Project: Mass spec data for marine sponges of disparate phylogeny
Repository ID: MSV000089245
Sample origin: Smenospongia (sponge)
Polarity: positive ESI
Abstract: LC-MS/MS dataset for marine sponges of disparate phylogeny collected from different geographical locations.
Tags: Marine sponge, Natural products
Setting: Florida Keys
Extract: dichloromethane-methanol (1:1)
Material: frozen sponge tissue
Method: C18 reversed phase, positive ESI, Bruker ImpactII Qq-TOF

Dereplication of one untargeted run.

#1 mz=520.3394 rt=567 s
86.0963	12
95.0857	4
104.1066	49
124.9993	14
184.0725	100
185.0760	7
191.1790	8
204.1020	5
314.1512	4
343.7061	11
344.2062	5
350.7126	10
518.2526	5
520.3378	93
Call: Lipid: LPC 18:2 (C26H50NO7P, [M+H]+).

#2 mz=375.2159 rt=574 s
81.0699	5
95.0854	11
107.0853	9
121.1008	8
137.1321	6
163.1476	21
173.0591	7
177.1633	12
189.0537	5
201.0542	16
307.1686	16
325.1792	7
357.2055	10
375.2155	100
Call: Ion formula C22H31O5+; adduct and structure open. Estimated probability 1.00.

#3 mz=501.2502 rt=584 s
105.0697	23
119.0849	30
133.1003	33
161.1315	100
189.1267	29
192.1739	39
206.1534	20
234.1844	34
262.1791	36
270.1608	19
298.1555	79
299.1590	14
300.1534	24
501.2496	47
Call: C28H37ClN2O4, [M+H]+, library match (level 2). SMILES c1ccc(CC2C(OC)=CC(=O)N2C(=O)C(C)=CC(C)CCC(=CCl)CCCN(C)C(C)=O)cc1

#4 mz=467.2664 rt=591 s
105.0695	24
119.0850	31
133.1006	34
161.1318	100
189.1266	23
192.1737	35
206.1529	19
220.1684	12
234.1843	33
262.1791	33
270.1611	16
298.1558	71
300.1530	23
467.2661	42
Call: C25H40ClN2O4+; most likely C25H39ClN2O4 as [M+H]+. No structure assigned. Likely class: Carboxylic acids and derivatives. Estimated probability 0.88.
Candidates for C25H39ClN2O4 [M+H]+, with the chance of each: Smenamide D, COC1=CC(=O)N(C(=O)C(C)=CC(C)CCC(=CCl)CCCN(C)C(C)=O)C1CC(C)C: 0.31; something else: 0.69

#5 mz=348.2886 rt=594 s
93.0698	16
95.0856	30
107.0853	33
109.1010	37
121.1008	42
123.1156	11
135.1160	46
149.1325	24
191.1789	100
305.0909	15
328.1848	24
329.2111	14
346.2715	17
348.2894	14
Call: Ion formula C22H38NO2+; adduct and structure open. Estimated probability 1.00.

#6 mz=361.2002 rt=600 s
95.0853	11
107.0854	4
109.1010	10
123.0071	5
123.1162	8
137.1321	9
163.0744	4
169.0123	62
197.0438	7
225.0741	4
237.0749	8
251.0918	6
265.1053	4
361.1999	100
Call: Ion formula C21H29O5+; adduct and structure open. Estimated probability 0.94.

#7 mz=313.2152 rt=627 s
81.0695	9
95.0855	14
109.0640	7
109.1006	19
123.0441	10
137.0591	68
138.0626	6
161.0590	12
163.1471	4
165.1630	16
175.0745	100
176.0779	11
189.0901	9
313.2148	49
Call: Ion formula C21H29O2+; adduct and structure open. Estimated probability 0.97.

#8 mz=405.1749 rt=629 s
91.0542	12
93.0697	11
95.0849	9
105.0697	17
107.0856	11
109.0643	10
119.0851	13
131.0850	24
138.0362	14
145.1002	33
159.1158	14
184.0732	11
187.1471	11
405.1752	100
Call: Ion C18H29O10+; neutral C18H28O10, RDBE 5; structure open.

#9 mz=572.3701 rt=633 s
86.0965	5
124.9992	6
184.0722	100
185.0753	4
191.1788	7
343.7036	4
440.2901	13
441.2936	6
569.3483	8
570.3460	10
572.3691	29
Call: lysophosphatidylcholine; LPC 22:4; C30H54NO7P; [M+H]+.

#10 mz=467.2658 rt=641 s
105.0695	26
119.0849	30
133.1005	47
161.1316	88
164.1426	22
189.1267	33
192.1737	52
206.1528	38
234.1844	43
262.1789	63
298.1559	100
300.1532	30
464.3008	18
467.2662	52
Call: C25H40ClN2O4+; most likely C25H39ClN2O4 as [M+H]+. No structure assigned. Likely class: Carboxylic acids and derivatives. Estimated probability 0.88.
Candidates for C25H39ClN2O4 [M+H]+, with the chance of each: Smenamide D, COC1=CC(=O)N(C(=O)C(C)=CC(C)CCC(=CCl)CCCN(C)C(C)=O)C1CC(C)C: 0.28; something else: 0.72

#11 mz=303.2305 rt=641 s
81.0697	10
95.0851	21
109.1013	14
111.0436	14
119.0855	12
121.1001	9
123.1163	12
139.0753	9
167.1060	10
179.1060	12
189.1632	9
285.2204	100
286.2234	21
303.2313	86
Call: Ion formula C20H31O2+; adduct and structure open. Estimated probability 0.99.

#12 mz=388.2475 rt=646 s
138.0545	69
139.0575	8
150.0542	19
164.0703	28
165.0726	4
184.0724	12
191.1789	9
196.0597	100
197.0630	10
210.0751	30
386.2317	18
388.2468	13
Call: C23H34NO4+; most likely C23H33NO4 as [M+H]+. No structure assigned. Estimated probability 0.92.

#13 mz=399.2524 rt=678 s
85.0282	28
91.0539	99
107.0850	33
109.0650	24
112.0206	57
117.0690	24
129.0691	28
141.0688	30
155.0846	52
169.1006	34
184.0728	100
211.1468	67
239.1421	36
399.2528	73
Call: The ion is best explained as C25H35O4+.

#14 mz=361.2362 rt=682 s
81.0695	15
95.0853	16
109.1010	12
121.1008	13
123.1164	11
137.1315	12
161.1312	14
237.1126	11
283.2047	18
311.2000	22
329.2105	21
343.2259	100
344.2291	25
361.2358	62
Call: Ion formula C22H33O4+; adduct and structure open. Estimated probability 1.00.

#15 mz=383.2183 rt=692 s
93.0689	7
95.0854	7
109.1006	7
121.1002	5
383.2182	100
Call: Ion formula C22H32NaO4+; adduct and structure open. Estimated probability 0.91.

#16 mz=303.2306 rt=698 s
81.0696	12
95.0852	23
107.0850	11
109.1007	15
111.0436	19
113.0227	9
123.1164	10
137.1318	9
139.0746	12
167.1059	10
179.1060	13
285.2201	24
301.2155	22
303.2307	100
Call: C20H31O2+; most likely C20H30O2 as [M+H]+. No structure assigned. Estimated probability 0.89.

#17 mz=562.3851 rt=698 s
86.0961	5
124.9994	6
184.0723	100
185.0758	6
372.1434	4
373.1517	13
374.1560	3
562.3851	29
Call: C29H57NO7P+; most likely C29H56NO7P as [M+H]+. No structure assigned. Estimated probability 0.92.

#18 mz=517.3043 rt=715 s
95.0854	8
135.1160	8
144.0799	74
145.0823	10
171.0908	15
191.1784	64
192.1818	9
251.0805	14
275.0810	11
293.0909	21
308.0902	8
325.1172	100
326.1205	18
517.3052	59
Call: C32H41N2O4+; most likely C32H40N2O4 as [M+H]+. No structure assigned. Estimated probability 0.92.

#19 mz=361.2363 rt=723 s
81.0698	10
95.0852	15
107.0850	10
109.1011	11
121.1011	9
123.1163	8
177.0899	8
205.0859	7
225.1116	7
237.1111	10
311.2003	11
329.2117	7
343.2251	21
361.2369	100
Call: Ion formula C22H33O4+; adduct and structure open. Estimated probability 1.00.

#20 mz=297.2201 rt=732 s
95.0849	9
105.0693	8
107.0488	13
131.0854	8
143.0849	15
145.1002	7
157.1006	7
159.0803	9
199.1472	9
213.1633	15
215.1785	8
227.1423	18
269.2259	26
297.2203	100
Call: Ion formula C21H29O+; adduct and structure open. Estimated probability 0.98.

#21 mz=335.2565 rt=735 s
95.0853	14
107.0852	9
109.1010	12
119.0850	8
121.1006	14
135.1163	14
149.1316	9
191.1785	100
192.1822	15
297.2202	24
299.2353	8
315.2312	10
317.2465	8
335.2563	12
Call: Ion formula C21H35O3+; adduct and structure open. Estimated probability 0.99.

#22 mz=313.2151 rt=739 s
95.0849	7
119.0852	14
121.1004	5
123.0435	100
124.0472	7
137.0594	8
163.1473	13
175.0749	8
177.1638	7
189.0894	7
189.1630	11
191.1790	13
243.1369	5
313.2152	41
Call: The ion is best explained as C21H29O2+.

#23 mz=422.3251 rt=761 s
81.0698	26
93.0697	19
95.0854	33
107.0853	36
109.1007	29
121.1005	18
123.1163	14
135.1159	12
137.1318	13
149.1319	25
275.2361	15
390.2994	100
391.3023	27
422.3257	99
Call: Ion formula C25H44NO4+; adduct and structure open. Estimated probability 1.00.

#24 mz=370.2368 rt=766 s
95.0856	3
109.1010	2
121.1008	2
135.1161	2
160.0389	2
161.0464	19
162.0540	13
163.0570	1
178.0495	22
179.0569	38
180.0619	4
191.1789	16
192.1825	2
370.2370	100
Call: C23H32NO3+; most likely C23H31NO3 as [M+H]+. No structure assigned. Estimated probability 0.93.

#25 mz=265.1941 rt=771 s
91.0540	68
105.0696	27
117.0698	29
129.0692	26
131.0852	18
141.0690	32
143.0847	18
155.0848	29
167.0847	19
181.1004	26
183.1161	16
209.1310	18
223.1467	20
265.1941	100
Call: Ion formula C20H25+; adduct and structure open. Estimated probability 0.99.

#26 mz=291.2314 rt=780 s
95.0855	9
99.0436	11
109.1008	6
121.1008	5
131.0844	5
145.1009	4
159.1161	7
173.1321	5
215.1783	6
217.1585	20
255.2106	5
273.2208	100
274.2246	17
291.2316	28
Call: Ion formula C19H31O2+; adduct and structure open. Estimated probability 1.00.

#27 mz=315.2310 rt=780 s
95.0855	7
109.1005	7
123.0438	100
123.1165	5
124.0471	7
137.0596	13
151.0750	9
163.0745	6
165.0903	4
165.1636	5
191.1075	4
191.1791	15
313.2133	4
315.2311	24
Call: C21H31O2+; most likely C21H30O2 as [M+H]+. No structure assigned. Estimated probability 0.90.
Candidates for C21H30O2 [M+H]+, with the chance of each: CC1=CCC2C(C)(C)CCCC2(C)C1Cc1cc(O)ccc1O: 0.10; CC1CCC2C(C)(C)CCCC23Oc2ccc(O)cc2CC13C: 0.05; CC1(C)CCCC2(C)C1CCC1(C)Oc3ccc(O)cc3CC12: 0.05; CC1(C)CCCC2(C)C1CCC1(C)Oc3cccc(O)c3CC12: 0.04; CC1CCC2=C(CCCC2(C)C)C1(C)Cc1cc(O)ccc1O: 0.03; something else: 0.73

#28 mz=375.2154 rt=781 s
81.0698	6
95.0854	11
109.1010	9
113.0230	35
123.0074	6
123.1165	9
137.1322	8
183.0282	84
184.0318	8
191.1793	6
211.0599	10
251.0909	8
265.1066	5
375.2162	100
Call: C22H31O5+; most likely C22H30O5 as [M+H]+. No structure assigned. Estimated probability 0.97.

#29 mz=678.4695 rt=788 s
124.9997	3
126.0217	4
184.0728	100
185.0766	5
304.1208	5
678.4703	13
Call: Ion formula C35H69NO9P+; adduct and structure open. Likely class: Glycerophospholipids. Estimated probability 0.98.

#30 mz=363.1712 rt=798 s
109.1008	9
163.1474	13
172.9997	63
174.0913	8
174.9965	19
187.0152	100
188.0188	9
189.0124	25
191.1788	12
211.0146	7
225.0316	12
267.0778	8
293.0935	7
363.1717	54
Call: Ion formula C21H28ClO3+; adduct and structure open. Estimated probability 0.93.
Candidates for C21H27ClO3 [M+H]+, with the chance of each: CC12CCC3C(C)(C)CCCC3(C)C1=Cc1c(cc(O)c(O)c1Cl)O2: 0.30; CC1(C)CCCC2(C)C3C=C4C(=CC(=O)C(O)=C4Cl)OC3CCC12C: 0.11; CCC1(C)CCCC2(C)C3C=C4C(=CC(=O)C(O)=C4Cl)OC3CCC12: 0.07; something else: 0.52

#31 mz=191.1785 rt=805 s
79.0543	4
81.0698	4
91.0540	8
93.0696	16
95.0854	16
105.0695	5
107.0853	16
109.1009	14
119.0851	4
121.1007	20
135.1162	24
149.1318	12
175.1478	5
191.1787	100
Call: Ion formula C14H23+; adduct and structure open. Estimated probability 1.00.

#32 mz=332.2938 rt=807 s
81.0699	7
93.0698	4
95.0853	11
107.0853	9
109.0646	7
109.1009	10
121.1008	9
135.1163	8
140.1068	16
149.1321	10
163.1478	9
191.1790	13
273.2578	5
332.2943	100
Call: C22H38NO+; most likely C22H37NO as [M+H]+. No structure assigned. Estimated probability 0.75.
Candidates for C22H37NO [M+H]+, with the chance of each: CC(=O)NCC=C(C)CCC=C(C)CCC=C(C)CCC=C(C)C: 0.22; something else: 0.78

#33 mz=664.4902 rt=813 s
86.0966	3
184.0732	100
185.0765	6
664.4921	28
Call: Lipid: PC 27:0 (C35H70NO8P, [M+H]+).
